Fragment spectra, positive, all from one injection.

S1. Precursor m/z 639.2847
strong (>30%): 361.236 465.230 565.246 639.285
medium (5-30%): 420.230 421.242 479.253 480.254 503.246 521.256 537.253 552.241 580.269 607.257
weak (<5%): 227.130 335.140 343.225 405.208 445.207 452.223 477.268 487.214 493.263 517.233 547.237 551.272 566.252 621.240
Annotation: No confident match or formula. Eluted at 890 s.

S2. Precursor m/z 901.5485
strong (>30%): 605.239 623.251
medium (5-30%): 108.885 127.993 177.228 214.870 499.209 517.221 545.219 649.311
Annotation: Likely formula C55H72N4O7 ([M+H]+, ion C55H73N4O7+). Class: Tetrapyrroles and derivatives. Eluted at 894 s.
Ranked candidates for C55H72N4O7 [M+H]+: 0.45 C=CC1=C(C)C2=NC1=CC1=NC(=C(CC)C1=CO)C=c1[nH]c3c(c1C)C(=O)C(O)(C(=O)OC)C=3C1=NC(=C2)C(C)C1CCC(=O)OCC=C(C)CCCC(C)CCCC(C)CCCC(C)C; 0.04 C=CC1=C(C)C2=NC1=CC1=NC(=CC3=NC4=C(C5=NC(=C2)C(C)C5CCC(=O)OCC=C(C)CCCC(C)CCCC(C)CCCC(C)C)C2(C(=O)OC)OOC2(O)C4=C3C)C(CC)=C1C; 0.51 other
Peak formulas, by exact mass: m/z 499.209 C29H29N3O5+•; m/z 545.219 C33H29N4O4+; m/z 605.239 C35H33N4O6+; m/z 623.251 C35H35N4O7+

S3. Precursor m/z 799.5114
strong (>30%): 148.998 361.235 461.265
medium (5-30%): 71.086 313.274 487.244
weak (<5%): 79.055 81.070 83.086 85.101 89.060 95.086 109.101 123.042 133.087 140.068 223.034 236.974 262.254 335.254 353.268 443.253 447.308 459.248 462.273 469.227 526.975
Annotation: No confident match or formula. Eluted at 929 s.

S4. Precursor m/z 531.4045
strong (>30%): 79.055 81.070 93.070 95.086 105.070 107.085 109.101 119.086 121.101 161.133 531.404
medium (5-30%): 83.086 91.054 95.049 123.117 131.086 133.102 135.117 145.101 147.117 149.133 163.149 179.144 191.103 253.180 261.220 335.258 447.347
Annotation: Ion formula C33H55O5+; adduct and structure open. Eluted at 860 s.
Peak formulas, by exact mass: m/z 79.055 C6H7+; m/z 81.070 C6H9+; m/z 83.086 C6H11+; m/z 91.054 C7H7+; m/z 93.070 C7H9+; m/z 95.049 C6H7O+; m/z 95.086 C7H11+; m/z 105.070 C8H9+; m/z 107.085 C8H11+; m/z 109.101 C8H13+; m/z 119.086 C9H11+; m/z 121.101 C9H13+; m/z 123.117 C9H15+; m/z 131.086 C10H11+; m/z 133.102 C10H13+; m/z 135.117 C10H15+; m/z 145.101 C11H13+; m/z 147.117 C11H15+; m/z 149.133 C11H17+; m/z 161.133 C12H17+; m/z 163.149 C12H19+; m/z 179.144 C12H19O+; m/z 253.180 C15H25O3+; m/z 335.258 C21H35O3+; m/z 447.347 C28H47O4+; m/z 531.404 C33H55O5+ precursor

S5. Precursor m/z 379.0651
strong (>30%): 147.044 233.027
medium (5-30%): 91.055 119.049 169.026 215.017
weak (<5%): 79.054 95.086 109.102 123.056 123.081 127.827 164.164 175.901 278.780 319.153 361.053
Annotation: Coumaroyl + C6H9O8, O=C(C=Cc1ccc(O)cc1)OC(C(=O)O)C(O)C(O)C(O)C(=O)O or a close isomer (C15H16O10, [M+Na]+). Eluted at 936 s.
Ranked candidates for C15H16O10 [M+Na]+: 0.33 Coumaroyl + C6H9O8, O=C(C=Cc1ccc(O)cc1)OC(C(=O)O)C(O)C(O)C(O)C(=O)O; 0.67 other
Peak formulas, by exact mass: m/z 91.055 C7H7+; m/z 119.049 C8H7O+; m/z 147.044 C9H7O2+; m/z 169.026 C9H6NaO2+; m/z 215.017 C6H8NaO7+; m/z 233.027 C6H10NaO8+

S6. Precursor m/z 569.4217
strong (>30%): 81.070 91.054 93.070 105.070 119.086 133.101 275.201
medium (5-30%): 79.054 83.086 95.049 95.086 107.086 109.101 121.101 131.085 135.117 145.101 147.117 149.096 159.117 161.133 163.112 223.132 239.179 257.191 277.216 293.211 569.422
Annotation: Ion formula C36H57O5+; adduct and structure open. Eluted at 848 s.
Peak formulas, by exact mass: m/z 79.054 C6H7+; m/z 81.070 C6H9+; m/z 83.086 C6H11+; m/z 91.054 C7H7+; m/z 93.070 C7H9+; m/z 95.049 C6H7O+; m/z 95.086 C7H11+; m/z 105.070 C8H9+; m/z 107.086 C8H11+; m/z 109.101 C8H13+; m/z 119.086 C9H11+; m/z 121.101 C9H13+; m/z 131.085 C10H11+; m/z 133.101 C10H13+; m/z 135.117 C10H15+; m/z 145.101 C11H13+; m/z 147.117 C11H15+; m/z 149.096 C10H13O+; m/z 159.117 C12H15+; m/z 161.133 C12H17+; m/z 163.112 C11H15O+; m/z 223.132 C13H19O3+; m/z 239.179 C18H23+; m/z 257.191 C18H25O+; m/z 275.201 C18H27O2+; m/z 277.216 C18H29O2+; m/z 293.211 C18H29O3+; m/z 569.422 C36H57O5+ precursor

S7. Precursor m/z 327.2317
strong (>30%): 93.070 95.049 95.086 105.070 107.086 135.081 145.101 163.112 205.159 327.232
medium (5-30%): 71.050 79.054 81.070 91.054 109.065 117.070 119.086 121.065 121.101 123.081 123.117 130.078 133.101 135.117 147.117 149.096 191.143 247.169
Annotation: Likely formula C22H30O2 ([M+H]+, ion C22H31O2+). Eluted at 817 s.
Peak formulas, by exact mass: m/z 71.050 C4H7O+; m/z 79.054 C6H7+; m/z 81.070 C6H9+; m/z 91.054 C7H7+; m/z 93.070 C7H9+; m/z 95.049 C6H7O+; m/z 95.086 C7H11+; m/z 105.070 C8H9+; m/z 107.086 C8H11+; m/z 109.065 C7H9O+; m/z 117.070 C9H9+; m/z 119.086 C9H11+; m/z 121.065 C8H9O+; m/z 121.101 C9H13+; m/z 123.081 C8H11O+; m/z 123.117 C9H15+; m/z 130.078 C10H10+•; m/z 133.101 C10H13+; m/z 135.081 C9H11O+; m/z 135.117 C10H15+; m/z 145.101 C11H13+; m/z 147.117 C11H15+; m/z 149.096 C10H13O+; m/z 163.112 C11H15O+; m/z 191.143 C13H19O+; m/z 205.159 C14H21O+; m/z 247.169 C16H23O2+; m/z 327.232 C22H31O2+ precursor

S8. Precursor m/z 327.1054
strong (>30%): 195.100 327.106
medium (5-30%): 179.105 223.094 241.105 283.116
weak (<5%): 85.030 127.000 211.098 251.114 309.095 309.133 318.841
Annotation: Likely formula C13H20O8 ([M+Na]+, ion C13H20NaO8+). Class: Carboxylic acids and derivatives. Eluted at 936 s.
Peak formulas, by exact mass: m/z 127.000 C3H4NaO4+; m/z 179.105 C9H16NaO2+; m/z 195.100 C9H16NaO3+; m/z 223.094 C10H16NaO4+; m/z 241.105 C10H18NaO5+; m/z 283.116 C12H20NaO6+; m/z 309.095 C13H18NaO7+; m/z 327.106 C13H20NaO8+ precursor

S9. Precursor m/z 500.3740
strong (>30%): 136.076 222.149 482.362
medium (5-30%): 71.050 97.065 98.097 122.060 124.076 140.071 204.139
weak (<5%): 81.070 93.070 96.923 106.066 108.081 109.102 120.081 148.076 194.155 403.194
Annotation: Ion formula C31H50NO4+; adduct and structure open. Eluted at 870 s.
Peak formulas, by exact mass: m/z 71.050 C4H7O+; m/z 97.065 C6H9O+; m/z 98.097 C6H12N+; m/z 108.081 C7H10N+; m/z 122.060 C7H8NO+; m/z 124.076 C7H10NO+; m/z 136.076 C8H10NO+; m/z 140.071 C7H10NO2+; m/z 204.139 C13H18NO+; m/z 222.149 C13H20NO2+; m/z 482.362 C31H48NO3+

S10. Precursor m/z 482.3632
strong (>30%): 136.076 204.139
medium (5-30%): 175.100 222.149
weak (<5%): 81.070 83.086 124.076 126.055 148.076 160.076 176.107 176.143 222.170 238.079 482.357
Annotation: Ion formula probably C31H48NO3+. Another ion of the same compound would help confirm this. Eluted at 873 s.
Peak formulas, by exact mass: m/z 136.076 C8H10NO+; m/z 160.076 C10H10NO+; m/z 176.143 C12H18N+; m/z 204.139 C13H18NO+; m/z 222.149 C13H20NO2+

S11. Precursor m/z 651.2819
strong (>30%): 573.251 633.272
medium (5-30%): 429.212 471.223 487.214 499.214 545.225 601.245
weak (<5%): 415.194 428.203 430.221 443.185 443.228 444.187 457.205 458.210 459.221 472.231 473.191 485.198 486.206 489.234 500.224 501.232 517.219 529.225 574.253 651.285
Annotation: Likely formula C37H38N4O7 ([M+H]+, ion C37H39N4O7+). Class: Tetrapyrroles and derivatives. Eluted at 867 s.
Peak formulas, by exact mass: m/z 429.212 C22H29N4O5+; m/z 471.223 C24H31N4O6+; m/z 573.251 C35H33N4O4+; m/z 601.245 C36H33N4O5+; m/z 633.272 C37H37N4O6+; m/z 651.285 C37H39N4O7+ precursor

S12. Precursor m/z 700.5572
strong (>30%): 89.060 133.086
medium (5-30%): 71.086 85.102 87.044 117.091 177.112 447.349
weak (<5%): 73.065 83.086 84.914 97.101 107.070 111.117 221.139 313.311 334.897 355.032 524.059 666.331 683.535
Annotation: Likely formula C36H74O11 ([M+NH4]+, ion C36H78NO11+). Class: Organooxygen compounds. Eluted at 904 s.
Ranked candidates for C36H74O11 [M+NH4]+: 0.50 CCCCCCCCCCCCCCCCOCCOCCOCCOCCOCCOCCOCCOCCOCCOCCO; 0.50 other
Peak formulas, by exact mass: m/z 71.086 C5H11+; m/z 85.102 C6H13+; m/z 87.044 C4H7O2+; m/z 89.060 C4H9O2+; m/z 117.091 C6H13O2+; m/z 133.086 C6H13O3+; m/z 177.112 C8H17O4+

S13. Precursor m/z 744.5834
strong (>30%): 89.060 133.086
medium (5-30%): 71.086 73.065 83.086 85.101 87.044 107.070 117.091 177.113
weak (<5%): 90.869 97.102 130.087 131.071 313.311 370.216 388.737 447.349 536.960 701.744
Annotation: Likely formula C38H78O12 ([M+NH4]+, ion C38H82NO12+). Class: Organooxygen compounds. Eluted at 904 s.
Ranked candidates for C38H78O12 [M+NH4]+: 0.44 CCCCCCCCCCCCCCCCOCCOCCOCCOCCOCCOCCOCCOCCOCCOCCOCCO; 0.56 other
Peak formulas, by exact mass: m/z 71.086 C5H11+; m/z 73.065 C4H9O+; m/z 83.086 C6H11+; m/z 85.101 C6H13+; m/z 87.044 C4H7O2+; m/z 89.060 C4H9O2+; m/z 107.070 C4H11O3+; m/z 117.091 C6H13O2+; m/z 133.086 C6H13O3+; m/z 177.113 C8H17O4+

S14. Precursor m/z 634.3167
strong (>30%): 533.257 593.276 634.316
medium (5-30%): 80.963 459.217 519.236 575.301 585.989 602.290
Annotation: Unassigned. Eluted at 926 s.

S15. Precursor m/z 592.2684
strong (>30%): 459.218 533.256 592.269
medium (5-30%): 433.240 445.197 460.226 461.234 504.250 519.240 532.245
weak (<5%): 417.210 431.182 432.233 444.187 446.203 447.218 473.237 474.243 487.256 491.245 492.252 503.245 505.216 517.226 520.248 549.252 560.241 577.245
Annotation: Unassigned. Eluted at 882 s.

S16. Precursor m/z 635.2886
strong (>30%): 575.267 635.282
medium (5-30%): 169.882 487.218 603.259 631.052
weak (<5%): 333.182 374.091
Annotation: Likely formula C37H38N4O6 ([M+H]+, ion C37H39N4O6+). Class: Tetrapyrroles and derivatives. Eluted at 914 s.
Peak formulas, by exact mass: m/z 333.182 C18H25N2O4+; m/z 487.218 C36H27N2+; m/z 575.267 C35H35N4O4+; m/z 603.259 C36H35N4O5+; m/z 635.282 C37H39N4O6+ precursor

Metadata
Organism listed for the study: Solanum lycopersicum
Acquired on: Q Exactive
Method: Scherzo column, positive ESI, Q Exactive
Extract: methanol-water (1:1)
Material: soil
Study: Tomato Endophyte Positive Mode
Repository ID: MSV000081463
